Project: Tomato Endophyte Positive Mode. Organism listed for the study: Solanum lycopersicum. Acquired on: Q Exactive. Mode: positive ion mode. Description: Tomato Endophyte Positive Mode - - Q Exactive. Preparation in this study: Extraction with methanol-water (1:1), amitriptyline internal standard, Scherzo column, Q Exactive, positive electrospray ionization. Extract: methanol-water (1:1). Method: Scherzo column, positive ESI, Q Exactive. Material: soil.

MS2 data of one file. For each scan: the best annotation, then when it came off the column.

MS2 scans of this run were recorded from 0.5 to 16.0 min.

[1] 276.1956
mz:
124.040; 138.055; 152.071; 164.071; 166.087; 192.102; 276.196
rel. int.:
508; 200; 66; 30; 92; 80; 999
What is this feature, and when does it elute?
Composition C17H26NO2+; not identified further. Observed at 13.2 min.
Annotated peaks: 124.040 C6H6NO2+; 138.055 C7H8NO2+; 152.071 C8H10NO2+; 164.071 C9H10NO2+; 166.087 C9H12NO2+; 192.102 C11H14NO2+ (C6H12 lost); 276.196 C17H26NO2+ precursor

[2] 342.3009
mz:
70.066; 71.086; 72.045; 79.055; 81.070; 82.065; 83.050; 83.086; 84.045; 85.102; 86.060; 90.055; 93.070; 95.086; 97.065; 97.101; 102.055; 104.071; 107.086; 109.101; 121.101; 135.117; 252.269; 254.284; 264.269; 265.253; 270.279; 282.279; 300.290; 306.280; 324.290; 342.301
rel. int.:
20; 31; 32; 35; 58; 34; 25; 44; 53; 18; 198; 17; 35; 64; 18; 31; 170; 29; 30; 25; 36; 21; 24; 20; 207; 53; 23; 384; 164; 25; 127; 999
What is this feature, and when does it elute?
Composition C20H40NO3+; not identified further. Observed at 13.9 min.
Annotated peaks: 70.066 C4H8N+; 71.086 C5H11+; 72.045 C3H6NO+; 79.055 C6H7+; 81.070 C6H9+; 82.065 C5H8N+; 83.050 C5H7O+; 83.086 C6H11+; 84.045 C4H6NO+; 85.102 C6H13+; 86.060 C4H8NO+; 90.055 C3H8NO2+; 93.070 C7H9+; 95.086 C7H11+; 97.065 C6H9O+; 97.101 C7H13+; 102.055 C4H8NO2+; 104.071 C4H10NO2+; 107.086 C8H11+; 109.101 C8H13+; 121.101 C9H13+; 135.117 C10H15+; 252.269 C17H34N+ (C3H6O3 lost); 254.284 C17H36N+ (C3H4O3 lost); 264.269 C18H34N+ (C2H6O3 lost); 265.253 C18H33O+ (C2H7NO2 lost); 270.279 C17H36NO+ (C3H4O2 lost); 282.279 C18H36NO+ (C2H4O2 lost); 300.290 C18H38NO2+ (C2H2O lost); 306.280 C20H36NO+ (2 H2O lost); 324.290 C20H38NO2+ (H2O lost); 342.301 C20H40NO3+ precursor

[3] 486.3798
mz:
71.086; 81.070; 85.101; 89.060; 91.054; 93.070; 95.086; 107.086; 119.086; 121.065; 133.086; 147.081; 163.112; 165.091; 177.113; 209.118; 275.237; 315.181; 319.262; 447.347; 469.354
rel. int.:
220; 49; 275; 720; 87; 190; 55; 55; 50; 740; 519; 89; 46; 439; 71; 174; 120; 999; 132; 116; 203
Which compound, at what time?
Composition C27H52NO6+; not identified further. Observed at 13.6 min.
Annotated peaks: 71.086 C5H11+; 81.070 C6H9+; 85.101 C6H13+; 91.054 C7H7+; 93.070 C7H9+; 95.086 C7H11+; 107.086 C8H11+; 119.086 C9H11+; 121.065 C8H9O+; 147.081 C10H11O+; 163.112 C11H15O+; 165.091 C10H13O2+; 209.118 C12H17O3+; 315.181 C16H27O6+; 469.354 C27H49O6+ (NH3 lost)

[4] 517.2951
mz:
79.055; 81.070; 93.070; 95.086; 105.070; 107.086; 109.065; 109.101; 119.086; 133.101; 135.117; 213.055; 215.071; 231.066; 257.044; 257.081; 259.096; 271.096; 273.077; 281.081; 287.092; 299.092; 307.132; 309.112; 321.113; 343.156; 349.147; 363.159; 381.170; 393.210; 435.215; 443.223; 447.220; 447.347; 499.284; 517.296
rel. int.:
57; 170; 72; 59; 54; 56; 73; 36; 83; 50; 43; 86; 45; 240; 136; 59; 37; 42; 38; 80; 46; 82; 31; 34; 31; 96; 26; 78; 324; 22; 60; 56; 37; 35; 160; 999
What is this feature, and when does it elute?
Tentative composition C33H41O5+. Observed at 14.1 min.
Annotated peaks: 79.055 C6H7+; 81.070 C6H9+; 93.070 C7H9+; 95.086 C7H11+; 105.070 C8H9+; 107.086 C8H11+; 109.065 C7H9O+; 109.101 C8H13+; 119.086 C9H11+; 133.101 C10H13+; 135.117 C10H15+; 213.055 C13H9O3+; 215.071 C13H11O3+; 231.066 C13H11O4+; 257.044 C14H9O5+; 257.081 C15H13O4+; 259.096 C15H15O4+; 271.096 C16H15O4+; 273.077 C15H13O5+; 281.081 C17H13O4+; 287.092 C16H15O5+; 299.092 C17H15O5+; 307.132 C20H19O3+; 309.112 C19H17O4+; 321.113 C20H17O4+; 343.156 C20H23O5+; 363.159 C23H23O4+; 381.170 C23H25O5+; 443.223 C29H31O4+ (C4H10O lost); 447.220 C28H31O5+ (C5H10 lost); 499.284 C33H39O4+ (H2O lost); 517.296 C33H41O5+ precursor

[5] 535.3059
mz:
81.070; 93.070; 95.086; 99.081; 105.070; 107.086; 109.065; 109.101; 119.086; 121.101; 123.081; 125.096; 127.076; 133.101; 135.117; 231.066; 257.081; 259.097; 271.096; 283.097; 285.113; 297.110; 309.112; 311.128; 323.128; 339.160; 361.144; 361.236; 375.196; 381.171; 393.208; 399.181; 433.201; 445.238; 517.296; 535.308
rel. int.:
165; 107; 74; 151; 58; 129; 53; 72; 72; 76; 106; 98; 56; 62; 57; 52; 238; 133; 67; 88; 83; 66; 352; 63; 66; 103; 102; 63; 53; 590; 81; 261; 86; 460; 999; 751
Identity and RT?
Tentative composition C33H43O6+. Observed at 13.4 min.
Annotated peaks: 81.070 C6H9+; 93.070 C7H9+; 95.086 C7H11+; 99.081 C6H11O+; 105.070 C8H9+; 107.086 C8H11+; 109.065 C7H9O+; 109.101 C8H13+; 119.086 C9H11+; 121.101 C9H13+; 123.081 C8H11O+; 125.096 C8H13O+; 127.076 C7H11O2+; 133.101 C10H13+; 135.117 C10H15+; 231.066 C13H11O4+; 257.081 C15H13O4+; 259.097 C15H15O4+; 271.096 C16H15O4+; 283.097 C17H15O4+; 285.113 C17H17O4+; 309.112 C19H17O4+; 311.128 C19H19O4+; 323.128 C20H19O4+; 339.160 C21H23O4+; 361.144 C23H21O4+; 361.236 C22H33O4+; 375.196 C25H27O3+; 381.171 C23H25O5+; 393.208 C25H29O4+; 399.181 C23H27O6+; 433.201 C27H29O5+; 445.238 C29H33O4+ (C4H10O2 lost); 517.296 C33H41O5+ (H2O lost); 535.308 C33H43O6+ precursor

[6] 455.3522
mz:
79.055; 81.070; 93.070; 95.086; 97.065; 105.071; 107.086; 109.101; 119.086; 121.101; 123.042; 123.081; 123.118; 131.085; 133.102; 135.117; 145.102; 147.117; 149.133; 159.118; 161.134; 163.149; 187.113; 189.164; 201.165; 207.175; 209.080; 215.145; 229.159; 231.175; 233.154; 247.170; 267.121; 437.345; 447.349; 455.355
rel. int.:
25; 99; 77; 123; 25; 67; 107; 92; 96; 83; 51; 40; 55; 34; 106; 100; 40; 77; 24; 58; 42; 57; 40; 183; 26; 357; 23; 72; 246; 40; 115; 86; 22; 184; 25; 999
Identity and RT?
Composition C30H47O3+; not identified further. Observed at 13.7 min.
Annotated peaks: 79.055 C6H7+; 81.070 C6H9+; 93.070 C7H9+; 95.086 C7H11+; 97.065 C6H9O+; 105.071 C8H9+; 107.086 C8H11+; 109.101 C8H13+; 119.086 C9H11+; 121.101 C9H13+; 123.081 C8H11O+; 123.118 C9H15+; 131.085 C10H11+; 133.102 C10H13+; 135.117 C10H15+; 145.102 C11H13+; 147.117 C11H15+; 149.133 C11H17+; 159.118 C12H15+; 163.149 C12H19+; 187.113 C13H15O+; 189.164 C14H21+; 201.165 C15H21+; 207.175 C14H23O+; 229.159 C16H21O+; 231.175 C16H23O+; 233.154 C15H21O2+; 247.170 C16H23O2+; 455.355 C30H47O3+ precursor

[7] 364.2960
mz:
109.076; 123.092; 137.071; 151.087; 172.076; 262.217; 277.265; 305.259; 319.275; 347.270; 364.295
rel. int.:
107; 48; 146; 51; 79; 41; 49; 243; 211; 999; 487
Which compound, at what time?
Tentative composition C21H38N3O2+. Observed at 13.2 min.
Annotated peaks: 109.076 C6H9N2+; 123.092 C7H11N2+; 137.071 C7H9N2O+; 151.087 C8H11N2O+; 172.076 C11H10NO+; 262.217 C17H28NO+; 277.265 C18H33N2+ (C3H5NO2 lost); 305.259 C19H33N2O+ (C2H5NO lost); 319.275 C20H35N2O+ (CH3NO lost); 347.270 C21H35N2O2+ (NH3 lost); 364.295 C21H38N3O2+ precursor

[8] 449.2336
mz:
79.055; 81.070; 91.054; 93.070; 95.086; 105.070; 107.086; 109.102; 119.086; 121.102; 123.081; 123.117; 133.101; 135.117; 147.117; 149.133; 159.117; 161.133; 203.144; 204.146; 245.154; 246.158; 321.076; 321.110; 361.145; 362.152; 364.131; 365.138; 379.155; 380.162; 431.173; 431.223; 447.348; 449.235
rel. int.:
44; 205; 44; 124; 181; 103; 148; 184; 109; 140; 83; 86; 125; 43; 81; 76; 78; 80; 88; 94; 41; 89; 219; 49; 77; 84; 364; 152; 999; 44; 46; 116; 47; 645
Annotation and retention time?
Level 4: C28H33O5+. Observed at 13.5 min.
Annotated peaks: 79.055 C6H7+; 81.070 C6H9+; 91.054 C7H7+; 93.070 C7H9+; 95.086 C7H11+; 105.070 C8H9+; 107.086 C8H11+; 109.102 C8H13+; 119.086 C9H11+; 121.102 C9H13+; 123.081 C8H11O+; 123.117 C9H15+; 133.101 C10H13+; 135.117 C10H15+; 147.117 C11H15+; 149.133 C11H17+; 159.117 C12H15+; 161.133 C12H17+; 203.144 C14H19O+; 245.154 C16H21O2+; 321.076 C19H13O5+; 361.145 C23H21O4+ (C5H12O lost); 364.131 C22H20O5+•; 365.138 C22H21O5+ (C6H12 lost); 379.155 C23H23O5+ (C5H10 lost); 431.223 C28H31O4+ (H2O lost); 449.235 C28H33O5+ precursor

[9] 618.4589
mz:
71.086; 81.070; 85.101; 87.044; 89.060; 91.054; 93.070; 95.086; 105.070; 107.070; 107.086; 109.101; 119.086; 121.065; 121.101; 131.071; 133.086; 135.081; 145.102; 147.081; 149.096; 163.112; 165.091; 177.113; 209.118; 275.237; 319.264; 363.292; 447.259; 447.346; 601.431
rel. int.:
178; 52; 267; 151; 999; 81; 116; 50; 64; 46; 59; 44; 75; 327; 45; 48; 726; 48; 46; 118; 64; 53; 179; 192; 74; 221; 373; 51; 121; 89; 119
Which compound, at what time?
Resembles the [M+NH4]+ spectrum of Nonoxynol-9 (CCCCCCCCCc1ccc(OCCOCCOCCOCCOCCOCCOCCOCCOCCO)cc1, m/z 634.4525); the precursor differs by -O. Ion C33H64NO9+, neutral C33H60O9. Likely change: one oxygen fewer (a deoxy form). The scaffold is a hypothesis. Observed at 13.5 min.
Annotated peaks: 71.086 C5H11+; 85.101 C6H13+; 87.044 C4H7O2+; 91.054 C7H7+; 93.070 C7H9+; 105.070 C8H9+; 107.070 C4H11O3+; 119.086 C9H11+; 121.065 C8H9O+; 131.071 C6H11O3+; 135.081 C9H11O+; 147.081 C10H11O+; 149.096 C10H13O+; 163.112 C11H15O+; 165.091 C10H13O2+; 209.118 C12H17O3+; 275.237 C19H31O+; 319.264 C21H35O2+; 601.431 C33H61O9+ (NH3 lost)

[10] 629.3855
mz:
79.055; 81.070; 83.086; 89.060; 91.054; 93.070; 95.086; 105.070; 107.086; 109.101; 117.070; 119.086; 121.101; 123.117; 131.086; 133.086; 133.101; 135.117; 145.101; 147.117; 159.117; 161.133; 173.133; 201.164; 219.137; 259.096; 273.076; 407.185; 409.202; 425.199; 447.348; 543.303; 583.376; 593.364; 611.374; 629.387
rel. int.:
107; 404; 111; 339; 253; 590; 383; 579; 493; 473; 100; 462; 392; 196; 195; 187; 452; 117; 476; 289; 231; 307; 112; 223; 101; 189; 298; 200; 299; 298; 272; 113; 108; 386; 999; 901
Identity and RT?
Tentative composition C40H53O6+. This ion alone may not settle the call. Observed at 14.0 min.
Annotated peaks: 79.055 C6H7+; 81.070 C6H9+; 83.086 C6H11+; 91.054 C7H7+; 93.070 C7H9+; 95.086 C7H11+; 105.070 C8H9+; 107.086 C8H11+; 109.101 C8H13+; 117.070 C9H9+; 119.086 C9H11+; 121.101 C9H13+; 123.117 C9H15+; 131.086 C10H11+; 133.101 C10H13+; 135.117 C10H15+; 145.101 C11H13+; 147.117 C11H15+; 159.117 C12H15+; 161.133 C12H17+; 173.133 C13H17+; 201.164 C15H21+; 219.137 C14H19O2+; 259.096 C15H15O4+; 273.076 C15H13O5+; 407.185 C25H27O5+; 409.202 C25H29O5+; 447.348 C28H47O4+; 593.364 C40H49O4+ (2 H2O lost); 611.374 C40H51O5+ (H2O lost); 629.387 C40H53O6+ precursor

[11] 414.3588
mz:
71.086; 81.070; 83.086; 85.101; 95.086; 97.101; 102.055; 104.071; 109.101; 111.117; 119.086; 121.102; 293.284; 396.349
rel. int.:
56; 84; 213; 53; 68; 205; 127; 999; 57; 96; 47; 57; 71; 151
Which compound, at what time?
Composition C24H48NO4+; not identified further. Observed at 13.9 min.
Annotated peaks: 71.086 C5H11+; 81.070 C6H9+; 83.086 C6H11+; 85.101 C6H13+; 95.086 C7H11+; 97.101 C7H13+; 102.055 C4H8NO2+; 104.071 C4H10NO2+; 109.101 C8H13+; 111.117 C8H15+; 119.086 C9H11+; 121.102 C9H13+; 293.284 C20H37O+; 396.349 C24H46NO3+ (H2O lost)

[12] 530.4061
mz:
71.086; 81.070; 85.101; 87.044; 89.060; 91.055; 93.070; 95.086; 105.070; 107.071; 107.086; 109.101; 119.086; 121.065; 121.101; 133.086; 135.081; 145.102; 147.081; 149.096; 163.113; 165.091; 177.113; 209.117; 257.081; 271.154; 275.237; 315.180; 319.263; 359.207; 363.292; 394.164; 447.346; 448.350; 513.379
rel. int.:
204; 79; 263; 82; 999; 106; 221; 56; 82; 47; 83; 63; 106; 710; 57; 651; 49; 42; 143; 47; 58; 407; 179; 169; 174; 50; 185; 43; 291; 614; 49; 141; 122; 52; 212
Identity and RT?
Composition C29H56NO7+; not identified further. Observed at 13.6 min.
Annotated peaks: 71.086 C5H11+; 81.070 C6H9+; 85.101 C6H13+; 87.044 C4H7O2+; 91.055 C7H7+; 93.070 C7H9+; 95.086 C7H11+; 105.070 C8H9+; 107.071 C4H11O3+; 107.086 C8H11+; 109.101 C8H13+; 119.086 C9H11+; 121.065 C8H9O+; 121.101 C9H13+; 135.081 C9H11O+; 145.102 C11H13+; 147.081 C10H11O+; 149.096 C10H13O+; 163.113 C11H15O+; 165.091 C10H13O2+; 209.117 C12H17O3+; 271.154 C14H23O5+; 275.237 C19H31O+; 315.180 C16H27O6+; 359.207 C18H31O7+; 447.346 C28H47O4+ (CH9NO3 lost); 513.379 C29H53O7+ (NH3 lost)

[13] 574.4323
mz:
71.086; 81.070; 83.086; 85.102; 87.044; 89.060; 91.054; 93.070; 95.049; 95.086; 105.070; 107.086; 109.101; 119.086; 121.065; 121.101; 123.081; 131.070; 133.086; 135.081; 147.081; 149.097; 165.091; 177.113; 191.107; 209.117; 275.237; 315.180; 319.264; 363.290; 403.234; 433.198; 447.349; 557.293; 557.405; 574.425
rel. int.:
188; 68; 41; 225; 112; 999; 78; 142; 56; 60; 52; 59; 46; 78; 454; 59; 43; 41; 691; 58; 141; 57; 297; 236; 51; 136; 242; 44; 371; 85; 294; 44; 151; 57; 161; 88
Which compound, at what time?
C31H60NO8+; most likely C31H56O8 as [M+NH4]+. No structure assigned. Observed at 13.6 min.
Structure candidates for C31H56O8 [M+NH4]+, most likely first: CCCCCCCCCCCc1ccc(OCCOCCOCCOCCOCCOCCOCCO)cc1 (in silico), p=0.15; not listed, p=0.85
Annotated peaks: 71.086 C5H11+; 81.070 C6H9+; 83.086 C6H11+; 85.102 C6H13+; 87.044 C4H7O2+; 91.054 C7H7+; 93.070 C7H9+; 95.049 C6H7O+; 95.086 C7H11+; 105.070 C8H9+; 107.086 C8H11+; 109.101 C8H13+; 119.086 C9H11+; 121.065 C8H9O+; 121.101 C9H13+; 123.081 C8H11O+; 131.070 C6H11O3+; 135.081 C9H11O+; 147.081 C10H11O+; 149.097 C10H13O+; 165.091 C10H13O2+; 191.107 C12H15O2+; 209.117 C12H17O3+; 275.237 C19H31O+; 315.180 C16H27O6+; 403.234 C20H35O8+; 447.349 C28H47O4+; 557.405 C31H57O8+ (NH3 lost)

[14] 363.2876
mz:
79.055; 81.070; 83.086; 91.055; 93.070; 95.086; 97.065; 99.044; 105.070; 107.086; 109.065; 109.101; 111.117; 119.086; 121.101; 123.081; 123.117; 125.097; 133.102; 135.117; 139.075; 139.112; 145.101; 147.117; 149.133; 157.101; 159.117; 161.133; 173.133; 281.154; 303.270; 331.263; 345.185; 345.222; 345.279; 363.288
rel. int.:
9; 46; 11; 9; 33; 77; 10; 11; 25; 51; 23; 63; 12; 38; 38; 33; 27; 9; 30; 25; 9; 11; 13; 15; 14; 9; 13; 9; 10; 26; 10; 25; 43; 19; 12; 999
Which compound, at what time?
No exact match. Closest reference: FA 20:3 ([M+H]+ 307.2632), shifted by +56.0262 (+C3H4O). So [M+H]+ of C23H38O3. The scaffold is a hypothesis. Observed at 13.1 min.
Annotated peaks: 79.055 C6H7+; 81.070 C6H9+; 83.086 C6H11+; 91.055 C7H7+; 93.070 C7H9+; 95.086 C7H11+; 97.065 C6H9O+; 105.070 C8H9+; 107.086 C8H11+; 109.065 C7H9O+; 109.101 C8H13+; 119.086 C9H11+; 121.101 C9H13+; 123.081 C8H11O+; 123.117 C9H15+; 125.097 C8H13O+; 133.102 C10H13+; 135.117 C10H15+; 139.112 C9H15O+; 145.101 C11H13+; 147.117 C11H15+; 149.133 C11H17+; 159.117 C12H15+; 161.133 C12H17+; 173.133 C13H17+; 363.288 C23H39O3+ precursor

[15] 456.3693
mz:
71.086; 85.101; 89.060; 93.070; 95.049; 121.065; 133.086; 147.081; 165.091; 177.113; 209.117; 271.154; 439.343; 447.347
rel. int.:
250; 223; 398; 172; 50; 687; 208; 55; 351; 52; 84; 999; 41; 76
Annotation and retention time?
C26H50NO5+; most likely C26H46O5 as [M+NH4]+. No structure assigned. Observed at 13.9 min.
Annotated peaks: 71.086 C5H11+; 85.101 C6H13+; 93.070 C7H9+; 95.049 C6H7O+; 121.065 C8H9O+; 147.081 C10H11O+; 165.091 C10H13O2+; 209.117 C12H17O3+; 271.154 C14H23O5+; 439.343 C26H47O5+ (NH3 lost)
